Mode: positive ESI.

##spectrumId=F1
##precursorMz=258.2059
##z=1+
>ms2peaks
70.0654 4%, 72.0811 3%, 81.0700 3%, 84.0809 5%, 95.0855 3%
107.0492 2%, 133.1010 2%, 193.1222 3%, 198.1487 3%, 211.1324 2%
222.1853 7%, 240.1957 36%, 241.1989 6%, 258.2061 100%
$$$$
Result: Likely formula C14H27NO3 ([M+H]+, ion C14H28NO3+). It comes off at 2.2 min.
Peak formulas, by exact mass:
m/z 258.2061 C14H28NO3+ precursor
m/z 240.1957 C14H26NO2+
m/z 222.1853 C14H24NO+
m/z 198.1487 C11H20NO2+
m/z 133.1010 C10H13+
m/z 107.0492 C7H7O+
m/z 95.0855 C7H11+
m/z 84.0809 C5H10N+
m/z 81.0700 C6H9+
m/z 72.0811 C4H10N+
m/z 70.0654 C4H8N+
Structure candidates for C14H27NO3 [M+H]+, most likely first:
CC1NC(CCCCCCCC(=O)O)CCC1O (0.14)
not listed (0.86)

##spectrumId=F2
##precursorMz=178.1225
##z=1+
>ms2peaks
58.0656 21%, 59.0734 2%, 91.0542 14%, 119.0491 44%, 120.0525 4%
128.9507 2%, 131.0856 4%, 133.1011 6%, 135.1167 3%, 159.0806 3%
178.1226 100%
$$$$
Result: The ion is C11H16NO+. It comes off at 2.2 min.
Peak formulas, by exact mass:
m/z 178.1226 C11H16NO+ precursor
m/z 135.1167 C10H15+
m/z 133.1011 C10H13+
m/z 131.0856 C10H11+
m/z 119.0491 C8H7O+
m/z 91.0542 C7H7+
m/z 58.0656 C3H8N+
Structure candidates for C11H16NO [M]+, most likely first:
(3-formylphenyl)methyl-trimethylazanium, C[N+](C)(C)Cc1cccc(C=O)c1 (0.08)
(2-formylphenyl)methyl-trimethylazanium, C[N+](C)(C)Cc1ccccc1C=O (0.05)
not listed (0.87)

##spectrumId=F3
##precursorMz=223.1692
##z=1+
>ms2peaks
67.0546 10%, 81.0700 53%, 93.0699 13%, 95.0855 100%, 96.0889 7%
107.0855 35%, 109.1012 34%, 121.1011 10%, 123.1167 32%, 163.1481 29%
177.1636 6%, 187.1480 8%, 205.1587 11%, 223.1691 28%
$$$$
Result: The ion is C14H23O2+. It comes off at 2.2 min.
Peak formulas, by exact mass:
m/z 223.1691 C14H23O2+ precursor
m/z 205.1587 C14H21O+
m/z 187.1480 C14H19+
m/z 177.1636 C13H21+
m/z 163.1481 C12H19+
m/z 123.1167 C9H15+
m/z 109.1012 C8H13+
m/z 107.0855 C8H11+
m/z 95.0855 C7H11+
m/z 93.0699 C7H9+
m/z 81.0700 C6H9+
m/z 67.0546 C5H7+

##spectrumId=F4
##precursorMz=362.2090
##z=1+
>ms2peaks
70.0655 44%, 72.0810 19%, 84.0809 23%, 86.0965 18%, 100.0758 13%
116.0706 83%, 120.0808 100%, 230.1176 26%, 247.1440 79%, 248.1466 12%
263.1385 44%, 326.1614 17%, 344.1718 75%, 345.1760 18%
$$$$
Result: Likely formula C19H27N3O4 ([M+H]+, ion C19H28N3O4+). Likely class: Carboxylic acids and derivatives. It comes off at 2.2 min.
Peak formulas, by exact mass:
m/z 263.1385 C14H19N2O3+
m/z 247.1440 C14H19N2O2+
m/z 230.1176 C14H16NO2+
m/z 120.0808 C8H10N+
m/z 116.0706 C5H10NO2+
m/z 100.0758 C5H10NO+
m/z 86.0965 C5H12N+
m/z 84.0809 C5H10N+
m/z 72.0810 C4H10N+
m/z 70.0655 C4H8N+

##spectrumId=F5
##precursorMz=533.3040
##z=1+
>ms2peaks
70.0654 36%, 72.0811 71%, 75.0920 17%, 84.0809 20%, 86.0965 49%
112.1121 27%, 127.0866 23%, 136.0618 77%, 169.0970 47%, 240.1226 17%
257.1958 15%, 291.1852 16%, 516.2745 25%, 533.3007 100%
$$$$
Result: Level 4: C21H41N8O8+. It comes off at 2.2 min.
Peak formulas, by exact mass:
m/z 533.3007 C21H41N8O8+ precursor
m/z 516.2745 C21H38N7O8+
m/z 169.0970 C8H13N2O2+
m/z 127.0866 C6H11N2O+
m/z 112.1121 C7H14N+
m/z 86.0965 C5H12N+
m/z 84.0809 C5H10N+
m/z 75.0920 C3H11N2+
m/z 72.0811 C4H10N+
m/z 70.0654 C4H8N+

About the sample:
Sample origin: Mus musculus
Mass spectrometer: Q Exactive
Preparation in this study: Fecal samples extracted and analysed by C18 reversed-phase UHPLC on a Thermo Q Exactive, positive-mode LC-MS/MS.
Strain: C57BL/6N
Time: before sleep disruption
Medium: regular chow diet
Material: feces
Method: C18 RP UHPLC, Q Exactive, positive mode
Treatment: control (no sleep disruption)
Latitude and longitude as deposited: 42.06 N, 87.67 W
Project: ONR MouseStudy
